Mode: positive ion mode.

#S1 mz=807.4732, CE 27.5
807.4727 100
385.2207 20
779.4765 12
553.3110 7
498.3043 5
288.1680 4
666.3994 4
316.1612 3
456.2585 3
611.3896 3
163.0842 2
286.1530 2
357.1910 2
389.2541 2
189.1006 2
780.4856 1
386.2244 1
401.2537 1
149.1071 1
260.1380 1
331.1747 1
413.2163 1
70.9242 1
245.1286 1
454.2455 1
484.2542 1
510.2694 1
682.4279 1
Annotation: Unassigned.

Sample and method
Organism listed for the study: Leonurus japonicus
Instrument: Q Exactive
Title: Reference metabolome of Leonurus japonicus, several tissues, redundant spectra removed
